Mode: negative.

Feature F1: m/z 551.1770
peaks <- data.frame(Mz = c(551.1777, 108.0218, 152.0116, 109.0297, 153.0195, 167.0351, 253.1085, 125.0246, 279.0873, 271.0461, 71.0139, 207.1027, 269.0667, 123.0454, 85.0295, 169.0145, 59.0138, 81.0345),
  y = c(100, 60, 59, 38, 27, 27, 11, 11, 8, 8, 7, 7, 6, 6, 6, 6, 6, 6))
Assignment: C26H31O13-; most likely C26H32O13 as [M-H]-. No structure assigned. Energy setting: 27.5.
Annotated peaks: 551.1777: C26H31O13- (precursor); 279.0873: C14H15O6-; 271.0461: C11H11O8-; 269.0667: C12H13O7-; 253.1085: C13H17O5-; 207.1027: C12H15O3-; 169.0145: C7H5O5-; 167.0351: C8H7O4-; 153.0195: C7H5O4-; 152.0116: C7H4O4-•; 125.0246: C6H5O3-; 123.0454: C7H7O2-; 109.0297: C6H5O2-; 108.0218: C6H4O2-•; 85.0295: C4H5O2-; 81.0345: C5H5O-; 71.0139: C3H3O2-; 59.0138: C2H3O2-

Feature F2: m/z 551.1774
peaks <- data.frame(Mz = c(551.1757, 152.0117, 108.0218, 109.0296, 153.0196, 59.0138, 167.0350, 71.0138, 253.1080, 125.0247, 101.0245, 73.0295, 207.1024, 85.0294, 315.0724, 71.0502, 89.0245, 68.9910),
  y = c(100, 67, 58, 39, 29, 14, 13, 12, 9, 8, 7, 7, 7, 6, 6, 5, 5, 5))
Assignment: C26H31O13-; most likely C26H32O13 as [M-H]-. No structure assigned. Energy setting: 27.5.
Annotated peaks: 551.1757: C26H31O13- (precursor); 315.0724: C13H15O9-; 253.1080: C13H17O5-; 207.1024: C12H15O3-; 167.0350: C8H7O4-; 153.0196: C7H5O4-; 152.0117: C7H4O4-•; 125.0247: C6H5O3-; 109.0296: C6H5O2-; 108.0218: C6H4O2-•; 101.0245: C4H5O3-; 89.0245: C3H5O3-; 85.0294: C4H5O2-; 73.0295: C3H5O2-; 71.0502: C4H7O-; 71.0138: C3H3O2-; 59.0138: C2H3O2-

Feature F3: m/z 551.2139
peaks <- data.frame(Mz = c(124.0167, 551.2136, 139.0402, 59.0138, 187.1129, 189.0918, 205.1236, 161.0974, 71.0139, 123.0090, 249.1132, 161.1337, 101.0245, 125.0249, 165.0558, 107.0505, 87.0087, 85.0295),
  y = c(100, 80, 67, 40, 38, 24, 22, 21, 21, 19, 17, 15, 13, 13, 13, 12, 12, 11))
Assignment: Best ion formula, uncertain: C27H35O12-. Energy setting: 27.5.
Annotated peaks: 551.2136: C27H35O12- (precursor); 249.1132: C14H17O4-; 205.1236: C13H17O2-; 189.0918: C12H13O2-; 187.1129: C13H15O-; 165.0558: C9H9O3-; 161.1337: C12H17-; 161.0974: C11H13O-; 139.0402: C7H7O3-; 125.0249: C6H5O3-; 124.0167: C6H4O3-•; 107.0505: C7H7O-; 101.0245: C4H5O3-; 87.0087: C3H3O3-; 85.0295: C4H5O2-; 71.0139: C3H3O2-; 59.0138: C2H3O2-

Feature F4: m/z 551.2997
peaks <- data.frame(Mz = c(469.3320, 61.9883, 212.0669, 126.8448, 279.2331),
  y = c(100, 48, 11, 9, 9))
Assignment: Unassigned. Energy setting: 27.5.

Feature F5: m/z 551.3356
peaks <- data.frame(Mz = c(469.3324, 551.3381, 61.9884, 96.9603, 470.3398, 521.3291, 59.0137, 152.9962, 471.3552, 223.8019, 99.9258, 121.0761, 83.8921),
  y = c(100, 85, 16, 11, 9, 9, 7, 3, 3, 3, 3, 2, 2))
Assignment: No confident match or formula. Energy setting: 27.5.

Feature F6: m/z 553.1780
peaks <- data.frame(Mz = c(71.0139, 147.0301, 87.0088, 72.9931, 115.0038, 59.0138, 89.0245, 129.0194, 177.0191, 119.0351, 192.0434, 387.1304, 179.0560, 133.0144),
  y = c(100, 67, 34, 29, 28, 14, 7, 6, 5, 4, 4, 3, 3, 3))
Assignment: Best ion formula, uncertain: C22H33O16-. Energy setting: 27.5.
Annotated peaks: 177.0191: C9H5O4-; 147.0301: C5H7O5-; 129.0194: C5H5O4-; 115.0038: C4H3O4-; 89.0245: C3H5O3-; 87.0088: C3H3O3-; 72.9931: C2HO3-; 71.0139: C3H3O2-; 59.0138: C2H3O2-

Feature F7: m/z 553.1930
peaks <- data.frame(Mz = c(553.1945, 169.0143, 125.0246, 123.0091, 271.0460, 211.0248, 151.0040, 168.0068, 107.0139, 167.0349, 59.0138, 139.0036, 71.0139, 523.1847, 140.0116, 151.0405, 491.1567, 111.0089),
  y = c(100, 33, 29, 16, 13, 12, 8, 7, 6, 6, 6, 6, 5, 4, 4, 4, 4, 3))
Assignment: Composition C26H33O13-; not identified further. Energy setting: 27.5.
Annotated peaks: 553.1945: C26H33O13- (precursor); 523.1847: C25H31O12- (CH2O lost); 491.1567: C24H27O11- (C2H6O2 lost); 271.0460: C11H11O8-; 211.0248: C9H7O6-; 169.0143: C7H5O5-; 168.0068: C7H4O5-•; 167.0349: C8H7O4-; 151.0405: C8H7O3-; 140.0116: C6H4O4-•; 125.0246: C6H5O3-; 111.0089: C5H3O3-; 71.0139: C3H3O2-; 59.0138: C2H3O2-

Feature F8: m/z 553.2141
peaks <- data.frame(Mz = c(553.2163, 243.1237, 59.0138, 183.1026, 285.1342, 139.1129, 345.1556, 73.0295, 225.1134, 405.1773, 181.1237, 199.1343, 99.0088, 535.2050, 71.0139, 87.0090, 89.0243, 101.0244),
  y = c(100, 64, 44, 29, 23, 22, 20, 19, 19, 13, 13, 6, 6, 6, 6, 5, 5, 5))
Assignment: Best ion formula, uncertain: C23H37O15-. Energy setting: 27.5.
Annotated peaks: 553.2163: C23H37O15- (precursor); 535.2050: C23H35O14- (H2O lost); 405.1773: C18H29O10- (C5H8O5 lost); 345.1556: C16H25O8-; 285.1342: C14H21O6-; 243.1237: C12H19O5-; 225.1134: C12H17O4-; 199.1343: C11H19O3-; 183.1026: C10H15O3-; 181.1237: C11H17O2-; 139.1129: C9H15O-; 101.0244: C4H5O3-; 99.0088: C4H3O3-; 89.0243: C3H5O3-; 87.0090: C3H3O3-; 73.0295: C3H5O2-; 71.0139: C3H3O2-; 59.0138: C2H3O2-

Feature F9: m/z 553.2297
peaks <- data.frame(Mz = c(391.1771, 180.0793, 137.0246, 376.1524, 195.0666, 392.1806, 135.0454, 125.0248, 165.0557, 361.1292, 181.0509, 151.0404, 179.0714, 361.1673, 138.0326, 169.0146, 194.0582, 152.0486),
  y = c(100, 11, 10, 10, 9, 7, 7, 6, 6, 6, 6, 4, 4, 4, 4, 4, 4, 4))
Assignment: C27H37O12-; most likely C27H38O12 as [M-H]-. No structure assigned. Likely class: Lignan glycosides. Energy setting: 27.5.
Annotated peaks: 391.1771: C21H27O7- (C6H10O5 lost); 361.1673: C20H25O6- (C7H12O6 lost); 361.1292: C19H21O7- (C8H16O5 lost); 195.0666: C10H11O4-; 181.0509: C9H9O4-; 180.0793: C10H12O3-•; 179.0714: C10H11O3-; 169.0146: C7H5O5-; 165.0557: C9H9O3-; 151.0404: C8H7O3-; 137.0246: C7H5O3-; 135.0454: C8H7O2-; 125.0248: C6H5O3-

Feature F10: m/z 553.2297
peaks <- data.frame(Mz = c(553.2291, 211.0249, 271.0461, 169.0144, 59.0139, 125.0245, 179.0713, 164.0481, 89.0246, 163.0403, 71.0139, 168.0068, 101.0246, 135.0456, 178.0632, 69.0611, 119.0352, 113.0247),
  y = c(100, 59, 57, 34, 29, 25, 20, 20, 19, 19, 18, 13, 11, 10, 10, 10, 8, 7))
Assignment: C27H37O12-; most likely C27H38O12 as [M-H]-. No structure assigned. Energy setting: 27.5.
Annotated peaks: 553.2291: C27H37O12- (precursor); 271.0461: C11H11O8-; 211.0249: C9H7O6-; 179.0713: C10H11O3-; 178.0632: C10H10O3-•; 169.0144: C7H5O5-; 168.0068: C7H4O5-•; 164.0481: C9H8O3-•; 163.0403: C9H7O3-; 135.0456: C8H7O2-; 125.0245: C6H5O3-; 119.0352: C4H7O4-; 113.0247: C5H5O3-; 101.0246: C4H5O3-; 89.0246: C3H5O3-; 71.0139: C3H3O2-; 59.0139: C2H3O2-

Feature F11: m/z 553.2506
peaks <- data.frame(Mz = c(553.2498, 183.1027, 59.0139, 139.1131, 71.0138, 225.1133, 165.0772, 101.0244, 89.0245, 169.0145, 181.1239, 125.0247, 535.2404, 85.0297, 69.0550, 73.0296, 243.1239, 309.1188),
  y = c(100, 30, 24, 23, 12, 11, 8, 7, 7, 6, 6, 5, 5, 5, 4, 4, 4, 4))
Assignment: C24H41O14-; most likely C24H42O14 as [M-H]-. No structure assigned. Energy setting: 27.5.
Annotated peaks: 553.2498: C24H41O14- (precursor); 535.2404: C24H39O13- (H2O lost); 309.1188: C12H21O9-; 243.1239: C12H19O5-; 225.1133: C12H17O4-; 183.1027: C10H15O3-; 181.1239: C11H17O2-; 169.0145: C7H5O5-; 165.0772: C6H13O5-; 139.1131: C9H15O-; 125.0247: C6H5O3-; 101.0244: C4H5O3-; 89.0245: C3H5O3-; 85.0297: C4H5O2-; 73.0296: C3H5O2-; 71.0138: C3H3O2-; 59.0139: C2H3O2-

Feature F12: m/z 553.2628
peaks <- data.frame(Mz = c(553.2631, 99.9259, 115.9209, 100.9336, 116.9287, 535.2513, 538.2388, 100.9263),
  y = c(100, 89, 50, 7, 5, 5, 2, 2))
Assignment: No annotation. Energy setting: 27.5.

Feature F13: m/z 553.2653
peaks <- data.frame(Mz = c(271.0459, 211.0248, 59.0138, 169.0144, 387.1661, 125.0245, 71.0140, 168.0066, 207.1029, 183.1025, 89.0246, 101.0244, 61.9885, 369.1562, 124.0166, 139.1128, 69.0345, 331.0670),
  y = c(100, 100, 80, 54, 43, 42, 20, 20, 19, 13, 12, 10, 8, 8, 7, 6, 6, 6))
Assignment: C28H41O11-; most likely C28H42O11 as [M-H]-. No structure assigned. Energy setting: 27.5.
Possible structures for C28H42O11 [M-H]- (probability): 0.07 CC1(O)CCCC2(C)CCC(C(C)(C)OC3OC(COC(=O)c4cc(O)c(O)c(O)c4)C(O)C(O)C3O)CC12 (in silico); 0.03 CC(C)(O)C1CCC2(C)CCCC(C)(OC3OC(COC(=O)c4cc(O)c(O)c(O)c4)C(O)C(O)C3O)C2C1 (in silico); 0.90 other
Annotated peaks: 387.1661: C18H27O9- (C10H14O2 lost); 369.1562: C18H25O8- (C10H16O3 lost); 331.0670: C13H15O10-; 271.0459: C11H11O8-; 211.0248: C9H7O6-; 207.1029: C12H15O3-; 183.1025: C10H15O3-; 169.0144: C7H5O5-; 168.0066: C7H4O5-•; 139.1128: C9H15O-; 125.0245: C6H5O3-; 101.0244: C4H5O3-; 89.0246: C3H5O3-; 71.0140: C3H3O2-; 69.0345: C4H5O-; 59.0138: C2H3O2-

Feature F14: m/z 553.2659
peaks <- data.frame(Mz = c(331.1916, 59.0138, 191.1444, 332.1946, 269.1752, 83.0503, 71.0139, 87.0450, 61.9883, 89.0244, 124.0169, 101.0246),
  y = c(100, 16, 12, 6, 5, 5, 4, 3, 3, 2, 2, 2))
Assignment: C28H41O11-; most likely C26H38O9 as [M+CH3COO]-. No structure assigned. Likely class: Prenol lipids. Energy setting: 27.5.
Possible structures for C26H38O9 [M+CH3COO]- (probability): 0.08 Paniculoside III, C=C1C(=O)C23CCC4C(C)(C(=O)OC5OC(CO)C(O)C(O)C5O)CCCC4(C)C2C(O)CC1C3; 0.05 C=C1C(=O)C23CCC4C(C)(C(=O)OC5OC(CO)C(O)C(O)C5O)CCCC4(C)C2(O)CCC1C3; 0.87 other
Annotated peaks: 331.1916: C20H27O4-; 191.1444: C13H19O-; 83.0503: C5H7O-; 59.0138: C2H3O2-

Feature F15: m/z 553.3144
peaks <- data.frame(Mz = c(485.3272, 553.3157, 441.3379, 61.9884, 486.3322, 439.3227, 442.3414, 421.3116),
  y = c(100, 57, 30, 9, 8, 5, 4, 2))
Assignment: Not annotated. Energy setting: 27.5.

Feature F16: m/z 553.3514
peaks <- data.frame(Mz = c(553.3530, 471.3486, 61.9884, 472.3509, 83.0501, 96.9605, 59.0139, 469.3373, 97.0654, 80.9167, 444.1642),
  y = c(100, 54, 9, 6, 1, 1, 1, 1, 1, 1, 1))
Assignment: Unassigned. Energy setting: 27.5.

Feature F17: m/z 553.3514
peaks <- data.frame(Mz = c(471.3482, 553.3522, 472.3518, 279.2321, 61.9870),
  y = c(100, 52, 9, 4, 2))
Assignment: Not annotated. Energy setting: 27.5.

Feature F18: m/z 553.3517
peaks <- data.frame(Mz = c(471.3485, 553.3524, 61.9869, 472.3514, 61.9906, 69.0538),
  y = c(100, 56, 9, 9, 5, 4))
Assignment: No annotation. Energy setting: 27.5.

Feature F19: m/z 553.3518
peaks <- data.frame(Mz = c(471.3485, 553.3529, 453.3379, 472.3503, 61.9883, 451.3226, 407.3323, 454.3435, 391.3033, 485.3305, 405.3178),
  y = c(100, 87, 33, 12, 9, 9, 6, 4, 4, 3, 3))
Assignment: Unassigned. Energy setting: 27.5.

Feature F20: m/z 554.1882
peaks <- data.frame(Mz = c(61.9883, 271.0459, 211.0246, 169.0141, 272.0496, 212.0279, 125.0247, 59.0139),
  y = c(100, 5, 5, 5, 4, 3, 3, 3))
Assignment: Not annotated. Energy setting: 27.5.

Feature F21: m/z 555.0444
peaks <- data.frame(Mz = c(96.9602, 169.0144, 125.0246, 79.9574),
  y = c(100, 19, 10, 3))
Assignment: Ion C22H19O15S-; neutral C22H20O15S, RDBE 13; structure open. Energy setting: 27.5.
Annotated peaks: 169.0144: C7H5O5-; 125.0246: C6H5O3-; 96.9602: HO4S-

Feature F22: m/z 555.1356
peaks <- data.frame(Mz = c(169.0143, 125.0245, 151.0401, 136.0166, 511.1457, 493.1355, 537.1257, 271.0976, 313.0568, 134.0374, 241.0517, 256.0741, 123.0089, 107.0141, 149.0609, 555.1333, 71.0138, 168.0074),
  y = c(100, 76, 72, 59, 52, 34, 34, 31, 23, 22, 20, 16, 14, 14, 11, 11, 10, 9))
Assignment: C24H27O15-; most likely C24H28O15 as [M-H]-. No structure assigned. Energy setting: 27.5.
Annotated peaks: 555.1333: C24H27O15- (precursor); 537.1257: C24H25O14- (H2O lost); 511.1457: C23H27O13- (CO2 lost); 493.1355: C23H25O12- (CH2O3 lost); 313.0568: C13H13O9-; 271.0976: C16H15O4-; 256.0741: C15H12O4-•; 241.0517: C14H9O4-; 169.0143: C7H5O5-; 151.0401: C8H7O3-; 149.0609: C9H9O2-; 136.0166: C7H4O3-•; 134.0374: C8H6O2-•; 125.0245: C6H5O3-; 71.0138: C3H3O2-

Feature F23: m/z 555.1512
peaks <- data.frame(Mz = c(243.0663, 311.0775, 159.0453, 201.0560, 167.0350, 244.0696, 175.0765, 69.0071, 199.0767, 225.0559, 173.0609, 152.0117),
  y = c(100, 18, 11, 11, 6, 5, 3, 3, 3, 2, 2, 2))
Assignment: C28H27O12-; most likely C28H28O12 as [M-H]-. No structure assigned. Likely class: Stilbenes. Energy setting: 27.5.
Possible structures for C28H28O12 [M-H]- (probability): 0.12 COc1cc(C(=O)OCC2OC(Oc3cc(O)cc(C=Cc4ccc(O)c(O)c4)c3)C(O)C(O)C2O)ccc1O (in silico); 0.09 COc1cc(C(=O)OCC2OC(Oc3cc(O)cc(C=Cc4ccc(O)cc4O)c3)C(O)C(O)C2O)ccc1O (in silico); 0.79 other
Annotated peaks: 311.0775: C14H15O8-; 243.0663: C14H11O4-; 201.0560: C12H9O3-; 167.0350: C8H7O4-; 159.0453: C10H7O2-

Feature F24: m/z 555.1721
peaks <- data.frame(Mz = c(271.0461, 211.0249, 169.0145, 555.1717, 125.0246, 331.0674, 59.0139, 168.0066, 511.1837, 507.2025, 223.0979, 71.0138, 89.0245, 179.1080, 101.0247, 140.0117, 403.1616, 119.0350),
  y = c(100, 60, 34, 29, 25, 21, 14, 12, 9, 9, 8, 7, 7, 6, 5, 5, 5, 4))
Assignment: C25H31O14-; most likely C25H32O14 as [M-H]-. No structure assigned. Energy setting: 27.5.
Annotated peaks: 555.1717: C25H31O14- (precursor); 511.1837: C24H31O12- (CO2 lost); 403.1616: C18H27O10- (C7H4O4 lost); 331.0674: C13H15O10-; 271.0461: C11H11O8-; 223.0979: C12H15O4-; 211.0249: C9H7O6-; 179.1080: C11H15O2-; 169.0145: C7H5O5-; 168.0066: C7H4O5-•; 125.0246: C6H5O3-; 119.0350: C4H7O4-; 101.0247: C4H5O3-; 89.0245: C3H5O3-; 71.0138: C3H3O2-; 59.0139: C2H3O2-

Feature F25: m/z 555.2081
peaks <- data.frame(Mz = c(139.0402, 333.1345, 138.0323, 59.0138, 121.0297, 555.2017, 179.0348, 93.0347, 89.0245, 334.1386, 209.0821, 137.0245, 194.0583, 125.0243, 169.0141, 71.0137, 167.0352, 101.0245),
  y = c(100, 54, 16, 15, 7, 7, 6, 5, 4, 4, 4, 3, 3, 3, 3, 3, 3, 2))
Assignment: Best ion formula, uncertain: C26H35O13-. Energy setting: 27.5.
Annotated peaks: 333.1345: C18H21O6-; 209.0821: C11H13O4-; 179.0348: C9H7O4-; 139.0402: C7H7O3-; 138.0323: C7H6O3-•; 121.0297: C7H5O2-; 93.0347: C6H5O-; 89.0245: C3H5O3-; 59.0138: C2H3O2-

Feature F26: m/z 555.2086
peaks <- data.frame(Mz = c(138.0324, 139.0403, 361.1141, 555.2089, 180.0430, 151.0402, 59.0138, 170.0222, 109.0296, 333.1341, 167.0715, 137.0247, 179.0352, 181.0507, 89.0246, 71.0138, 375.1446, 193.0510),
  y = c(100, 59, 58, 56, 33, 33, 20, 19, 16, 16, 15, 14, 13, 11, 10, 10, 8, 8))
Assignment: Composition C26H35O13-; not identified further. Energy setting: 27.5.
Annotated peaks: 555.2089: C26H35O13- (precursor); 375.1446: C20H23O7- (C6H12O6 lost); 361.1141: C15H21O10- (C11H14O3 lost); 333.1341: C18H21O6-; 193.0510: C10H9O4-; 181.0507: C9H9O4-; 180.0430: C9H8O4-•; 179.0352: C9H7O4-; 170.0222: C7H6O5-•; 167.0715: C9H11O3-; 151.0402: C8H7O3-; 139.0403: C7H7O3-; 138.0324: C7H6O3-•; 137.0247: C7H5O3-; 109.0296: C6H5O2-; 89.0246: C3H5O3-; 71.0138: C3H3O2-; 59.0138: C2H3O2-

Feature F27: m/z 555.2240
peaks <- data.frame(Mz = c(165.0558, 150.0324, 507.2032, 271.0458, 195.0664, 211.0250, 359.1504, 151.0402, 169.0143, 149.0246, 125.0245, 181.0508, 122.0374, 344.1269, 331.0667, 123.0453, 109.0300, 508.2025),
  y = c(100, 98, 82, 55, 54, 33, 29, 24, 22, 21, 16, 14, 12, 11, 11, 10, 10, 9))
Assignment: C30H35O10-; most likely C30H36O10 as [M-H]-. No structure assigned. Energy setting: 27.5.
Annotated peaks: 507.2032: C29H31O8- (CH4O2 lost); 359.1504: C20H23O6- (C10H12O4 lost); 344.1269: C19H20O6-•; 331.0667: C13H15O10-; 271.0458: C11H11O8-; 211.0250: C9H7O6-; 195.0664: C10H11O4-; 181.0508: C9H9O4-; 169.0143: C7H5O5-; 165.0558: C9H9O3-; 151.0402: C8H7O3-; 150.0324: C8H6O3-•; 149.0246: C8H5O3-; 125.0245: C6H5O3-; 123.0453: C7H7O2-; 122.0374: C7H6O2-•; 109.0300: C6H5O2-

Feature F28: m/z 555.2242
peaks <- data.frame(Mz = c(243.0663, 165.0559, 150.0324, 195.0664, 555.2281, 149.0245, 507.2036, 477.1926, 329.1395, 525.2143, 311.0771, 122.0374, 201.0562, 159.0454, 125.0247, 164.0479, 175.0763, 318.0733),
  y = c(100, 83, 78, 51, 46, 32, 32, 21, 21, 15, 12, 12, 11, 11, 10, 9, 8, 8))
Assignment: C30H35O10-; most likely C30H36O10 as [M-H]-. No structure assigned. Energy setting: 27.5.
Possible structures for C30H36O10 [M-H]- (probability): 0.19 COc1cc(CC2COC(c3ccc(OC(CO)C(O)c4ccc(O)c(OC)c4)c(OC)c3)C2CO)ccc1O; 0.03 COc1cc(C(O)C(CO)Oc2ccc(CC3COC(c4ccc(O)c(OC)c4)C3CO)cc2OC)ccc1O; 0.78 other
Annotated peaks: 555.2281: C30H35O10- (precursor); 525.2143: C29H33O9- (CH2O lost); 507.2036: C29H31O8- (CH4O2 lost); 477.1926: C28H29O7- (C2H6O3 lost); 329.1395: C19H21O5-; 311.0771: C14H15O8-; 243.0663: C14H11O4-; 201.0562: C12H9O3-; 195.0664: C10H11O4-; 175.0763: C11H11O2-; 165.0559: C9H9O3-; 159.0454: C10H7O2-; 150.0324: C8H6O3-•; 149.0245: C8H5O3-; 125.0247: C6H5O3-; 122.0374: C7H6O2-•

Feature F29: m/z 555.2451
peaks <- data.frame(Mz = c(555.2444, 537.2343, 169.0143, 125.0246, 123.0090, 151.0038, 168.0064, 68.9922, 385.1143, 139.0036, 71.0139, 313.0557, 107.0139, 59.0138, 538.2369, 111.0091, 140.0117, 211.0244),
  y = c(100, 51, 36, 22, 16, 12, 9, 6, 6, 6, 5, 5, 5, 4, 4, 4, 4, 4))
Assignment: C27H39O12-; most likely C27H40O12 as [M-H]-. No structure assigned. Energy setting: 27.5.
Annotated peaks: 555.2444: C27H39O12- (precursor); 537.2343: C27H37O11- (H2O lost); 385.1143: C17H21O10- (C10H18O2 lost); 211.0244: C9H7O6-; 169.0143: C7H5O5-; 168.0064: C7H4O5-•; 125.0246: C6H5O3-; 111.0091: C5H3O3-; 71.0139: C3H3O2-; 59.0138: C2H3O2-

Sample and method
Study organism: Callistemon rigidus
Acquired on: Q Exactive
Study: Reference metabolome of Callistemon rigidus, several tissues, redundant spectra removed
